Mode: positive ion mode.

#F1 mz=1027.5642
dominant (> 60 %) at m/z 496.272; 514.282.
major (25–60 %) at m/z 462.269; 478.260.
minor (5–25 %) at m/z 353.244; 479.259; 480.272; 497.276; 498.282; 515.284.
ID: Ion formula C52H87N2O14S2+; adduct and structure open. Class: Steroids and steroid derivatives. tR 4.0 min.

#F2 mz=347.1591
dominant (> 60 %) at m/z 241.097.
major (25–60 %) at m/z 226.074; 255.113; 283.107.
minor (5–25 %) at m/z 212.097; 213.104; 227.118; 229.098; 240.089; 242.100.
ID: Likely formula C18H22N2O5 ([M+H]+, ion C18H23N2O5+). tR 4.2 min.
Fragment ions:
213.104 = C13H13N2O+
227.118 = C14H15N2O+
229.098 = C13H13N2O2+
241.097 = C14H13N2O2+
255.113 = C15H15N2O2+ (loss of C3H8O3)
283.107 = C16H15N2O3+ (loss of C2H8O2)

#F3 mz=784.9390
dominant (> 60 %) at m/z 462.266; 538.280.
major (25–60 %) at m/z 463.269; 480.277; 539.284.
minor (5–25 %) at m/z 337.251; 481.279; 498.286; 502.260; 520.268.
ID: Unassigned. tR 4.2 min.

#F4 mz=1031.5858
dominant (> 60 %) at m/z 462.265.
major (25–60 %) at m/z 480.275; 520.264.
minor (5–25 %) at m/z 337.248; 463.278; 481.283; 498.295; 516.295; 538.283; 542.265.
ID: Ion formula C52H91N2O14S2+; adduct and structure open. Class: Steroids and steroid derivatives. tR 4.5 min.
Chance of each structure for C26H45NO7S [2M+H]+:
Taurocholic acid, CC(CCC(=O)NCCS(=O)(=O)O)C1CCC2C3C(O)CC4CC(O)CCC4(C)C3CC(O)C12C (30%)
CC1CC(O)CC2CC(O)C3C(CC(O)C4(C)C(C(C)CCC(=O)NCCS(=O)(=O)O)CCC34)C12 (3%)
not listed (67%)

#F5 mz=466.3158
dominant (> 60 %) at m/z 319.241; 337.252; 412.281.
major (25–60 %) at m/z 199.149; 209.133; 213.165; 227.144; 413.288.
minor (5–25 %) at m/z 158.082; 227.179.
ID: [M+H]+ of C26H43NO6. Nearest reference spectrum glycocholic acid, C12C(O)CC3CC(O)CCC3(C)C1CC(O)C1(C)C(C(C)CCC(=O)NCC(=O)O)CCC21; the fit is partial, so an isomer is as likely. Compound class: Lipids and lipid-like molecules > Steroids and steroid derivatives. tR 4.5 min.
Fragment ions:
158.082 = C7H12NO3+
199.149 = C15H19+
209.133 = C16H17+
213.165 = C16H21+
227.144 = C16H19O+
227.179 = C17H23+
319.241 = C24H31+
337.252 = C24H33O+
413.288 = C23H41O6+ (loss of C3H3N)

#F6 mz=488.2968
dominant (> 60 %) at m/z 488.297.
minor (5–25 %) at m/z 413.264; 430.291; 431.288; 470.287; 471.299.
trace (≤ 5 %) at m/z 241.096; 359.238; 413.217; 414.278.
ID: glycocholic acid, CC(CCC(=O)NCC(=O)O)C1CCC2C3C(O)CC4CC(O)CCC4(C)C3CC(O)C12C or a close isomer (C26H43NO6, [M+Na]+). Class: Steroids and steroid derivatives. tR 4.5 min.
Chance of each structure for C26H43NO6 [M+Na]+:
glycocholic acid, CC(CCC(=O)NCC(=O)O)C1CCC2C3C(O)CC4CC(O)CCC4(C)C3CC(O)C12C (24%)
CC(CCC(=O)NCC(=O)O)C1CCC2C3(O)CCC4CC(O)CCC4(C)C3CC(O)C12C (5%)
CC(CCC(=O)O)C1CCC2C3C(O)CC4CC(OC(=O)CN)CCC4(C)C3CC(O)C12C (4%)
not listed (67%)
Fragment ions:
359.238 = C17H36NaO6+
413.264 = C24H38NaO4+ (loss of C2H5NO2)
470.287 = C26H41NNaO5+ (loss of H2O)
488.297 = C26H43NNaO6+ (precursor)

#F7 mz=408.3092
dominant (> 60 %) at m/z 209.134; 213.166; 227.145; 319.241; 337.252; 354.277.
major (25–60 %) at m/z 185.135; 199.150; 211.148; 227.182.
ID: Level 3: related to the [M+H]+ ion of glycocholic acid, CC(CCC(=O)NCC(=O)O)C1CCC2C3C(O)CC4CC(O)CCC4(C)C3CC(O)C12C, with -C2H2O2 (-58.0055 Da). Likely C24H41NO4, observed as [M+H]+. Treat the relationship as a lead only. tR 4.6 min.
Fragment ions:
199.150 = C15H19+
209.134 = C16H17+
211.148 = C16H19+
319.241 = C24H31+ (loss of H11NO4)
337.252 = C24H33O+ (loss of H9NO3)
354.277 = C24H36NO+ (loss of 3 H2O)

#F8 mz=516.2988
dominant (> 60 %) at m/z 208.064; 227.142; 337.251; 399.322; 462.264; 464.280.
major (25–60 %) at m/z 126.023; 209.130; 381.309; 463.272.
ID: Level 3: C26H45NO7S | [M+H]+ | Taurocholic acid or isomer | CC(CCC(O)=NCCS(=O)(=O)O)C1CCC2C3C(O)CC4CC(O)CCC4(C)C3CC(O)C12C. (Lipids and lipid-like molecules > Steroids and steroid derivatives). tR 4.9 min.
Fragment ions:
126.023 = C2H8NO3S+
208.064 = C7H14NO4S+
209.130 = C16H17+
227.142 = C16H19O+
337.251 = C24H33O+
462.264 = C26H40NO4S+ (loss of 3 H2O)
463.272 = C23H43O7S+ (loss of C3H3N)

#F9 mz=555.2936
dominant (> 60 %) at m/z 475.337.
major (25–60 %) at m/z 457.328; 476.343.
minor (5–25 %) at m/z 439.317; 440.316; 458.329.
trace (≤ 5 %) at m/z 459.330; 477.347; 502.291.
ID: Likely formula C27H48O8S ([M+Na]+, ion C27H48NaO8S+). Class: Steroids and steroid derivatives. tR 4.9 min.
Fragment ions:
439.317 = C24H48NaO3S+
457.328 = C27H46NaO4+ (loss of H2O4S)
475.337 = C27H48NaO5+ (loss of SO3)

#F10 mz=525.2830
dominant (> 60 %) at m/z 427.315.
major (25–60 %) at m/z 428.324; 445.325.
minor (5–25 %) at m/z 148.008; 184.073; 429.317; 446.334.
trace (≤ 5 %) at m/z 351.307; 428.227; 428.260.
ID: Likely formula C26H46O7S ([M+Na]+, ion C26H46NaO7S+). Class: Steroids and steroid derivatives. tR 5.1 min.
Fragment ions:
427.315 = C26H44NaO3+ (loss of H2O4S)
445.325 = C26H46NaO4+ (loss of SO3)

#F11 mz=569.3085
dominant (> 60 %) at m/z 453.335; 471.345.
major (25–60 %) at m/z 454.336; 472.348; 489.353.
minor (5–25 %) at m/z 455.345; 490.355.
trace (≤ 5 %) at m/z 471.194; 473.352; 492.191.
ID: Likely formula C28H50O8S ([M+Na]+, ion C28H50NaO8S+). Class: Steroids and steroid derivatives. tR 5.1 min.
Fragment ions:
453.335 = C25H50NaO3S+
471.345 = C28H48NaO4+ (loss of H2O4S)
489.353 = C28H50NaO5+ (loss of SO3)

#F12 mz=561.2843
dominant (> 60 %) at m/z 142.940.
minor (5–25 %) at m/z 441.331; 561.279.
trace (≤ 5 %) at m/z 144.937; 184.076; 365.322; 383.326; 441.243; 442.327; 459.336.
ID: No confident match or formula. tR 5.3 min.

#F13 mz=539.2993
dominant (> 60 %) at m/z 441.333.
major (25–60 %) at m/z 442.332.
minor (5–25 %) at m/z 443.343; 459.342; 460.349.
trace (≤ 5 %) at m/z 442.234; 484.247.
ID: Likely formula C27H48O7S ([M+Na]+, ion C27H48NaO7S+). Class: Steroids and steroid derivatives. tR 5.3 min.
Fragment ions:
441.333 = C27H46NaO3+ (loss of H2O4S)
459.342 = C27H48NaO4+ (loss of SO3)

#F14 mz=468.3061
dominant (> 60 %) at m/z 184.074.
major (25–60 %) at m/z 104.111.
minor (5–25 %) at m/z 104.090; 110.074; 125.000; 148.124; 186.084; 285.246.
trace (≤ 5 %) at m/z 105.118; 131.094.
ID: Ion formula C22H47NO7P+; adduct and structure open. Class: Glycerophospholipids. tR 5.4 min.
Fragment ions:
125.000 = C2H6O4P+

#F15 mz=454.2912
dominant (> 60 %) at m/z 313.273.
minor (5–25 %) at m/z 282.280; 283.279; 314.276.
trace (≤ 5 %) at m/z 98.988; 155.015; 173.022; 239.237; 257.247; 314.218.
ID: LPE 16:0, C21H44NO7P, [M+H]+; lysophosphatidylethanolamine by its class-specific fragments. tR 5.9 min.
Fragment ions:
239.237 = C16H31O+
282.280 = C18H36NO+
313.273 = C19H37O3+

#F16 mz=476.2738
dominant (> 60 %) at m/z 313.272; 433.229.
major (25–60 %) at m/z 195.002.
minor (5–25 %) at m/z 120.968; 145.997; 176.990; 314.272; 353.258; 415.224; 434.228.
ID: LPE 16:0, C21H44NO7P, [M+Na]+ (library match). Branching and the place of the chain on the backbone are not determined. Belongs to lysophosphatidylethanolamine. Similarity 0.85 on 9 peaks. tR 5.9 min.
Fragment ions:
120.968 = C2H2O4P+
145.997 = C2H6NNaO3P+
195.002 = C3H9NaO6P+
313.272 = C19H37O3+
415.224 = C19H37NaO6P+ (loss of C2H7NO)
433.229 = C19H39NaO7P+ (loss of C2H5N)

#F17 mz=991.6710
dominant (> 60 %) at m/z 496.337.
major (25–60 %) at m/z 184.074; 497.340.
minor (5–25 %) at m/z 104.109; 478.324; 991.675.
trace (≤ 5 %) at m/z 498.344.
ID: Ion formula C48H101N2O14P2+; adduct and structure open. Class: Glycerophospholipids. tR 5.9 min.

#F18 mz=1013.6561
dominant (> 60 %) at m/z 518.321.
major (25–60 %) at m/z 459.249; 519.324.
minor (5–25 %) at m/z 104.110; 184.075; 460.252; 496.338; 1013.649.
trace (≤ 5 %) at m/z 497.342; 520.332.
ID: Ion formula C48H100N2NaO14P2+; adduct and structure open. Class: Glycerophospholipids. tR 5.9 min.
Fragment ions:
184.075 = C12H10NO+
1013.649 = C48H100N2NaO14P2+ (precursor)

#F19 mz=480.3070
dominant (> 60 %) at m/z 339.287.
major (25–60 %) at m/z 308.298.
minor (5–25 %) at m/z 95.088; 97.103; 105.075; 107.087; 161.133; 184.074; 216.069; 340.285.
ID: Ion formula C23H47NO7P+; adduct and structure open. Class: Glycerophospholipids. tR 6.0 min.
Fragment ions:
161.133 = C12H17+
339.287 = C21H39O3+
340.285 = C20H38NO3+

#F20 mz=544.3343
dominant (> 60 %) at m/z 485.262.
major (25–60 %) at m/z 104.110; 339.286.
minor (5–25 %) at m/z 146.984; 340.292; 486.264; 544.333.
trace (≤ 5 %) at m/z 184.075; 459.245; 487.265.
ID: Likely formula C26H52NO7P ([M+Na]+, ion C26H52NNaO7P+). Class: Glycerophospholipids. tR 6.0 min.
Fragment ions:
146.984 = C4H4O4P+
485.262 = C23H43NaO7P+ (loss of C3H9N)
544.333 = C26H52NNaO7P+ (precursor)

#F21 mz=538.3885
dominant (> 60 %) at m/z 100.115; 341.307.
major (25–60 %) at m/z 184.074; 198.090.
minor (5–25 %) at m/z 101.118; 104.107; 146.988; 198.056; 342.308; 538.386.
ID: Level 3: LPC 19:0 | C27H56NO7P | [M+H]+. The spectrum gives chain length, not branching or attachment site. tR 6.7 min.
Fragment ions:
104.107 = C5H14NO+
341.307 = C21H41O3+
538.386 = C27H57NO7P+ (precursor)

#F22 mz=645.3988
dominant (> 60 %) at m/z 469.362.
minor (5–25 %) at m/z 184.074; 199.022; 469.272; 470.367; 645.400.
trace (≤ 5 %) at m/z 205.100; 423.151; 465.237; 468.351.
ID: Likely formula C35H58O9 ([M+Na]+, ion C35H58NaO9+). tR 6.7 min.
Fragment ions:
469.272 = C23H42NaO8+
469.362 = C29H50NaO3+
645.400 = C35H58NaO9+ (precursor)

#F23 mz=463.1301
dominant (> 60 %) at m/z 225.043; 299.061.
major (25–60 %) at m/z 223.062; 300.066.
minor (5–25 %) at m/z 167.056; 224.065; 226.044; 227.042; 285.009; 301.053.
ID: Ion formula C23H22F3N2O3S+; adduct and structure open. tR 7.1 min.

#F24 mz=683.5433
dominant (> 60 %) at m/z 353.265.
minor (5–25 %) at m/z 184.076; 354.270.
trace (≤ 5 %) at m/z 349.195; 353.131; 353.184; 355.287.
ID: Ion formula C38H76NaO8+; adduct and structure open. tR 7.1 min.

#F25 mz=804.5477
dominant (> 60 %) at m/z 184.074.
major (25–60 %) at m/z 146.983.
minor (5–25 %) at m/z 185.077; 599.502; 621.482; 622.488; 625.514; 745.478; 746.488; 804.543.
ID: Ion formula C44H80NNaO8P+; adduct and structure open. Class: Glycerophospholipids. tR 7.3 min.
Fragment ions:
146.983 = C4H4O4P+
745.478 = C41H71NaO8P+ (loss of C3H9N)
804.543 = C44H80NNaO8P+ (precursor)

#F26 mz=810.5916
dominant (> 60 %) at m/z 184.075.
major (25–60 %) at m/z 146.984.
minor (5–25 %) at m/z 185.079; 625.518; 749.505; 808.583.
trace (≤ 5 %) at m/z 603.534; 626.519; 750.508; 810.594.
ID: Likely formula C46H84NO8P ([M+H]+, ion C46H85NO8P+). Class: Glycerophospholipids. tR 7.4 min.
Fragment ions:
146.984 = C4H4O4P+
603.534 = C39H71O4+
810.594 = C46H85NO8P+ (precursor)

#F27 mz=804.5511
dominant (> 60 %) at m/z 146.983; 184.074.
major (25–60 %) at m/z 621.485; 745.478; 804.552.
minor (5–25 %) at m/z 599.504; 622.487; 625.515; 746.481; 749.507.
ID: Ion formula C44H80NNaO8P+; adduct and structure open. Class: Glycerophospholipids. tR 7.8 min.
Fragment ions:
146.983 = C4H4O4P+
745.478 = C41H71NaO8P+ (loss of C3H9N)
804.552 = C44H80NNaO8P+ (precursor)

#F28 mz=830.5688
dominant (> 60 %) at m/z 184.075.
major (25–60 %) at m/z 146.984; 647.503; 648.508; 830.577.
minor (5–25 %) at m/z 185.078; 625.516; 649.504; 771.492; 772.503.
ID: Ion formula C46H82NNaO8P+; adduct and structure open. Class: Glycerophospholipids. tR 8.0 min.
Fragment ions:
146.984 = C4H4O4P+
184.075 = C12H10NO+
771.492 = C43H73NaO8P+ (loss of C3H9N)

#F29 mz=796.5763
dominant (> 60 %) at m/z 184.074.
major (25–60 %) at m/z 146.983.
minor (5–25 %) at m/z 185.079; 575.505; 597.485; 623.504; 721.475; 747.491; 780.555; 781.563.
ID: Likely formula C45H82NO8P ([M+H]+, ion C45H83NO8P+). Class: Glycerophospholipids. tR 8.4 min.
Fragment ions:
146.983 = C4H4O4P+
184.074 = C5H15NO4P+
575.505 = C37H67O4+
623.504 = C34H72O7P+
780.555 = C44H79NO8P+ (loss of CH4)

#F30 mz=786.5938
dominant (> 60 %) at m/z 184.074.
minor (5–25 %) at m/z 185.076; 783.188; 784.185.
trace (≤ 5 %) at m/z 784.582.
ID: Ion formula C44H85NO8P+; adduct and structure open. Class: Glycerophospholipids. tR 8.9 min.

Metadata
Source given for the study: animalia
MS platform: maXis
Preparation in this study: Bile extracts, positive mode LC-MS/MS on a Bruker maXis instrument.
Method: positive mode LC-MS/MS, maXis
Material: bile
Dataset: Bile Extracts from over 1600 animals Positive mode
Keywords: Bile Acids, Animals, Bile Salts
